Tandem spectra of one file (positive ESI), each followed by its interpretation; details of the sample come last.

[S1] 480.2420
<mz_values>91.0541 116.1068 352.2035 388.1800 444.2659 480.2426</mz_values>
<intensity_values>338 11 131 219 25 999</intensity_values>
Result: Unknown. Retention 5.0 min.

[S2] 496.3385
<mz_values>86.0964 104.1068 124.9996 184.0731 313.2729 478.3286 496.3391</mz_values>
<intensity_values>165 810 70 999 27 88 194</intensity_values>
<assignment>"C5H12N+" "C5H14NO+" "C2H6O4P+" "C5H15NO4P+" "" "C24H49NO6P+ loss of H2O" "C24H51NO7P+ precursor"</assignment>
Result: lysophosphatidylcholine; LPC 16:0; C24H50NO7P; [M+H]+. The spectrum gives chain length, not branching or attachment site. Retention 5.0 min.

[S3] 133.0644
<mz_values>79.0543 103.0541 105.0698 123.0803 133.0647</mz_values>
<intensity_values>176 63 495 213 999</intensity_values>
<assignment>"C6H7+ loss of C3H2O" "C8H7+ loss of CH2O" "C8H9+ loss of CO" "" "C9H9O+ precursor"</assignment>
Result: Ion formula C9H9O+; adduct and structure open. Estimated probability 1.00. Retention 5.1 min.

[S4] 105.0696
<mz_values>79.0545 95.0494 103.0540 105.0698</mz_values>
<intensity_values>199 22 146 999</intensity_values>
<assignment>"C6H7+ loss of C2H2" "" "" "C8H9+ precursor"</assignment>
Result: Ion formula C8H9+; adduct and structure open. Estimated probability 1.00. Retention 5.1 min.

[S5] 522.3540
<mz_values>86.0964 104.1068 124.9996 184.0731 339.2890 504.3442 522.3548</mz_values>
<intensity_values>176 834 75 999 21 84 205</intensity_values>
<assignment>"C5H12N+" "C5H14NO+" "C2H6O4P+" "C5H15NO4P+" "" "C26H51NO6P+ loss of H2O" "C26H53NO7P+ precursor"</assignment>
Result: lysophosphatidylcholine; LPC 18:1; C26H52NO7P; [M+H]+. Double-bond position and branching are not determined. Retention 5.2 min.

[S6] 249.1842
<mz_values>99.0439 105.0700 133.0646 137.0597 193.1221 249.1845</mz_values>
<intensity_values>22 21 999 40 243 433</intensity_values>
<assignment>"" "" "C9H9O+ loss of C7H16O" "C8H9O2+ loss of C8H16" "C12H17O2+ loss of C4H8" "C16H25O2+ precursor"</assignment>
Result: Ion formula C16H25O2+; adduct and structure open. Estimated probability 1.00. Retention 5.2 min.

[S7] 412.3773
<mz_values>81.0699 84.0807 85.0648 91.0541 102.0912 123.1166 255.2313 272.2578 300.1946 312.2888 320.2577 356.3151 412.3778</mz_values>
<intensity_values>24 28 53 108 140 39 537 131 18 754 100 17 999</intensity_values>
<assignment>"" "" "C5H9O+" "C7H7+" "C5H12NO+" "C9H15+" "C16H31O2+ loss of C9H19NO" "C16H34NO2+ loss of C9H16O" "" "C19H38NO2+ loss of C6H12O" "" "" "C25H50NO3+ precursor"</assignment>
Result: C25H50NO3+; most likely C25H49NO3 as [M+H]+. No structure assigned. Estimated probability 0.90. Retention 5.2 min.
Structure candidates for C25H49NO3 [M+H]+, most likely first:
  CCCCCCCCCCCCCC(=O)OCCN1C(C)(C)CC(O)CC1(C)C (in silico) 0.18
  not listed 0.82

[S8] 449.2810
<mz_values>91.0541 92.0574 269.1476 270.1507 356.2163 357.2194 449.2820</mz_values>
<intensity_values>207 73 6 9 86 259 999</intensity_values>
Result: Unknown. Retention 5.2 min.

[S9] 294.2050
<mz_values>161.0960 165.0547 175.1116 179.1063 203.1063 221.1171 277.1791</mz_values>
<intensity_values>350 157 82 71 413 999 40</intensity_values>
<assignment>"C11H13O+ loss of C6H15NO2" "C9H9O3+ loss of C8H19N" "C12H15O+ loss of C5H13NO2" "C11H15O2+ loss of C6H13NO" "" "C13H17O3+ loss of C4H11N" "C17H25O3+ loss of NH3"</assignment>
Result: Ion formula C17H28NO3+; adduct and structure open. Class: Benzene and substituted derivatives. Estimated probability 1.00. Retention 5.2 min.

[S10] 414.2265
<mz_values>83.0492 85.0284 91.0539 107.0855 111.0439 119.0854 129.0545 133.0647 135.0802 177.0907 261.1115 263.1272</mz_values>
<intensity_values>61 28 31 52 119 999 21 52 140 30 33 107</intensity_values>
<assignment>"C5H7O+" "" "" "C8H11+" "C6H7O2+" "C9H11+" "" "C9H9O+" "C9H11O+" "" "" "C15H19O4+ loss of C9H13NO"</assignment>
Result: Ion formula C24H32NO5+; adduct and structure open. Estimated probability 0.96. Retention 5.2 min.

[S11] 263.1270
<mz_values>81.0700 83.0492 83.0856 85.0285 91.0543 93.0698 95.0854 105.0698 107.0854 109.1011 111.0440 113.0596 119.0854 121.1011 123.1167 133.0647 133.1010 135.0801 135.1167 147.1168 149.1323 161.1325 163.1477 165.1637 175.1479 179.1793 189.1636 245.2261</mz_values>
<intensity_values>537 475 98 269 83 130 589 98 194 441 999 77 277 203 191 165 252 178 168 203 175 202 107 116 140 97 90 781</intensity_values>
<assignment>"C6H9+ loss of C9H10O4" "C5H7O+ loss of C10H12O3" "C6H11+ loss of C9H8O4" "C4H5O2+ loss of C11H14O2" "C7H7+ loss of C8H12O4" "C7H9+ loss of C8H10O4" "C7H11+ loss of C8H8O4" "C8H9+ loss of C7H10O4" "C8H11+ loss of C7H8O4" "C8H13+ loss of C7H6O4" "C6H7O2+ loss of C9H12O2" "C6H9O2+ loss of C9H10O2" "C9H11+ loss of C6H8O4" "C9H13+ loss of C6H6O4" "C9H15+ loss of C6H4O4" "C9H9O+ loss of C6H10O3" "C10H13+ loss of C5H6O4" "C9H11O+ loss of C6H8O3" "C10H15+ loss of C5H4O4" "C11H15+ loss of C4H4O4" "C11H17+ loss of C4H2O4" "C12H17+ loss of C3H2O4" "C12H19+ loss of C3O4" "" "C13H19+ loss of C2O4" "" "" ""</assignment>
Result: Ion formula C15H19O4+; adduct and structure open. Estimated probability 0.98. Retention 5.3 min.

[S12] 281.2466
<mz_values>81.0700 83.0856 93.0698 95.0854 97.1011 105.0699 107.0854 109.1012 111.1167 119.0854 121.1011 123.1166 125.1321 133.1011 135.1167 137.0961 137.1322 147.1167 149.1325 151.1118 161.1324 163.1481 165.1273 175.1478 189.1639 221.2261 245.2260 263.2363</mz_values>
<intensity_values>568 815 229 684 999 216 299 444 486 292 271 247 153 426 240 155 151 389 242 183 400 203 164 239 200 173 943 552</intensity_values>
<assignment>"C6H9+" "C6H11+ loss of C12H22O2" "C7H9+ loss of C11H24O2" "C7H11+ loss of C11H22O2" "C7H13+ loss of C11H20O2" "C8H9+ loss of C10H24O2" "C8H11+ loss of C10H22O2" "C8H13+ loss of C10H20O2" "C8H15+ loss of C10H18O2" "C9H11+ loss of C9H22O2" "C9H13+ loss of C9H20O2" "C9H15+ loss of C9H18O2" "C9H17+ loss of C9H16O2" "C10H13+ loss of C8H20O2" "C10H15+ loss of C8H18O2" "C9H13O+ loss of C9H20O" "C10H17+ loss of C8H16O2" "C11H15+ loss of C7H18O2" "C11H17+ loss of C7H16O2" "C10H15O+ loss of C8H18O" "" "C12H19+ loss of C6H14O2" "C11H17O+ loss of C7H16O" "" "" "C16H29+ loss of C2H4O2" "C18H29+ loss of 2 H2O" "C18H31O+ loss of H2O"</assignment>
Result: Ion formula C18H33O2+; adduct and structure open. Class: Fatty Acyls. Estimated probability 1.00. Retention 5.3 min.

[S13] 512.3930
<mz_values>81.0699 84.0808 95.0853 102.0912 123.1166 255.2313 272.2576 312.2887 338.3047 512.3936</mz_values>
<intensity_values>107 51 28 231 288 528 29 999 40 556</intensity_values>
<assignment>"C6H9+" "C5H10N+" "" "C5H12NO+" "C9H15+" "C16H31O2+" "" "C19H38NO2+" "" "C29H54NO6+ precursor"</assignment>
Result: Best ion formula, uncertain: C29H54NO6+. Estimated probability 0.77. Retention 5.3 min.

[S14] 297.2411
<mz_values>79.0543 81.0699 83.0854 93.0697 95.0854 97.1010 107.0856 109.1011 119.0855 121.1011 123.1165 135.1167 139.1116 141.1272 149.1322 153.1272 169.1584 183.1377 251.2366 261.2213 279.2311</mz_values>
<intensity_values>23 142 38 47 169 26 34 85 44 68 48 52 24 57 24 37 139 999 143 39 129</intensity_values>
<assignment>"" "C6H9+" "" "C7H9+" "C7H11+" "" "" "C8H13+ loss of C10H20O3" "C9H11+ loss of C9H22O3" "C9H13+ loss of C9H20O3" "C9H15+ loss of C9H18O3" "C10H15+ loss of C8H18O3" "" "C9H17O+ loss of C9H16O2" "" "" "C11H21O+ loss of C7H12O2" "C11H19O2+ loss of C7H14O" "C17H31O+ loss of CH2O2" "" "C18H31O2+ loss of H2O"</assignment>
Result: Ion formula C18H33O3+; adduct and structure open. Estimated probability 0.99. Retention 5.6 min.

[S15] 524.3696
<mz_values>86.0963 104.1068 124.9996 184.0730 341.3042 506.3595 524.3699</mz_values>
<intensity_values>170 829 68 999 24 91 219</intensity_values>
<assignment>"C5H12N+" "C5H14NO+" "C2H6O4P+" "C5H15NO4P+" "" "C26H53NO6P+ loss of H2O" "C26H55NO7P+ precursor"</assignment>
Result: LPC 18:0, C26H54NO7P, [M+H]+; lysophosphatidylcholine by its class-specific fragments. Branching and the place of the chain on the backbone are not determined. Retention 5.6 min.

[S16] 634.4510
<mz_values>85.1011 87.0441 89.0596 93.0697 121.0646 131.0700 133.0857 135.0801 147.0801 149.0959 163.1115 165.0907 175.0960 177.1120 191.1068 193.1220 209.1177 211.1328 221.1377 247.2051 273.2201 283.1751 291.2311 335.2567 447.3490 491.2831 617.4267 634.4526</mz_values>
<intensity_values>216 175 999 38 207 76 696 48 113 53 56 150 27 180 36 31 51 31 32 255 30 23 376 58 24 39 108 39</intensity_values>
<assignment>"C6H13+ (*CCCCCC)" "C4H7O2+" "C4H9O2+ (*CCOCCO)" "C7H9+" "C8H9O+" "C6H11O3+" "C6H13O3+ (*CCOCCOCCO)" "C9H11O+" "C10H11O+" "C10H13O+" "C11H15O+" "C10H13O2+" "C8H15O4+" "C8H17O4+ (*CCOCCOCCOCCO)" "C12H15O2+" "C12H17O2+" "C12H17O3+" "C12H19O3+" "C10H21O5+ (*CCOCCOCCOCCOCCO)" "C17H27O+ (*CCOc1ccc(CCCCCCCCC)cc1)" "C19H29O+" "" "C19H31O2+ (*CCOCCOc1ccc(CCCCCCCCC)cc1)" "C21H35O3+ (*CCOCCOCCOc1ccc(CCCCCCCCC)cc1)" "" "C24H43O10+ (*c1ccc(OCCOCCOCCOCCOCCOCCOCCOCCOCCO)cc1)" "C33H61O10+ loss of NH3" "C33H64NO10+ precursor"</assignment>
Result: [M+NH4]+, C33H60O10, C(CCCCCC)CCc1ccc(OCCOCCOCCOCCOCCOCCOCCOCCOCCO)cc1, Nonoxynol-9 [level 2] No standard was run, so an isomer is possible. Retention 5.6 min.

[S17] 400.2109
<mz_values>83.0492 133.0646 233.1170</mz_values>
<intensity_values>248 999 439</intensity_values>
<assignment>"C5H7O+" "C9H9O+" "C14H17O3+ loss of C9H13NO2"</assignment>
Result: C23H30NO5+; most likely C23H26O5 as [M+NH4]+. No structure assigned. Estimated probability 0.95. Retention 5.6 min.

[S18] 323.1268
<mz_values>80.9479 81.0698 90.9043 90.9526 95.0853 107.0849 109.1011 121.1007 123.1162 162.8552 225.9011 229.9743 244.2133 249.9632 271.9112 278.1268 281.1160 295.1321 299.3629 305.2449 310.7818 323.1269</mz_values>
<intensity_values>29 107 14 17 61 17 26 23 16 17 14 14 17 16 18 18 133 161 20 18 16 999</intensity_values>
<assignment>"" "C6H9+" "" "" "C7H11+" "C8H11+" "C8H13+" "C9H13+" "" "" "" "" "" "" "" "" "C18H17O3+ loss of C2H2O" "C19H19O3+ loss of CO" "" "" "" "C20H19O4+ precursor"</assignment>
Result: Ion formula C20H19O4+; adduct and structure open. Estimated probability 0.99. Retention 5.6 min.
Structure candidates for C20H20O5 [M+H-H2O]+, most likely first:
  Cc1c(CCC(=O)O)c(=O)oc2c(C)c3oc4c(c3cc12)CCCC4 0.16
  not listed 0.84

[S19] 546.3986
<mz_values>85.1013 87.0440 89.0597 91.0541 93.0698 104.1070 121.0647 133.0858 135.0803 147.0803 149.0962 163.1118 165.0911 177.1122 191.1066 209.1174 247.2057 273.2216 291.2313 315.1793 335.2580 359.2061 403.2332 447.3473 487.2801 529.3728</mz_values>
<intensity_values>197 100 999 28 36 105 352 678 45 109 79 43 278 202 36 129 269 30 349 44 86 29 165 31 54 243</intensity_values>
<assignment>"C6H13+" "C4H7O2+" "" "" "" "" "C8H9O+" "" "C9H11O+" "C10H11O+" "C10H13O+" "C11H15O+" "C10H13O2+" "" "" "C12H17O3+" "C17H27O+" "" "C19H31O2+" "C16H27O6+" "" "" "C20H35O8+ loss of C9H21N" "" "" "C29H53O8+ loss of NH3"</assignment>
Result: Ion formula C29H56NO8+; adduct and structure open. Estimated probability 1.00. Retention 5.6 min.

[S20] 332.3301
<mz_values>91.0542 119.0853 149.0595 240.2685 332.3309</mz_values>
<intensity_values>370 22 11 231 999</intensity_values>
<assignment>"C7H7+" "C9H11+" "" "C16H34N+ loss of C7H8" "C23H42N+ precursor"</assignment>
Result: [M]+ of C23H42N: Benzyl-dimethyl-tetradecylammonium, CCCCCCCCCCCCCC[N+](C)(C)Cc1ccccc1, or an isomer much like it. Estimated probability 0.99. Retention 5.6 min.
Structure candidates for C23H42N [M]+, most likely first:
  Benzyl-dimethyl-tetradecylammonium, CCCCCCCCCCCCCC[N+](C)(C)Cc1ccccc1 0.99
  not listed 0.01

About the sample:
Sample origin: Homo sapiens
Instrument: Q Exactive
Study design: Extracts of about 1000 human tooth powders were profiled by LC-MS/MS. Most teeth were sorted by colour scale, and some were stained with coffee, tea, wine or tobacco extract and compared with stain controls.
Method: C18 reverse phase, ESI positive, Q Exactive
Material: tooth powder
Clinical group: no disease reported
Extract: methanol-water (1:1)
Data set: phase2 1000 teeth
Keywords: Teeth, Stains
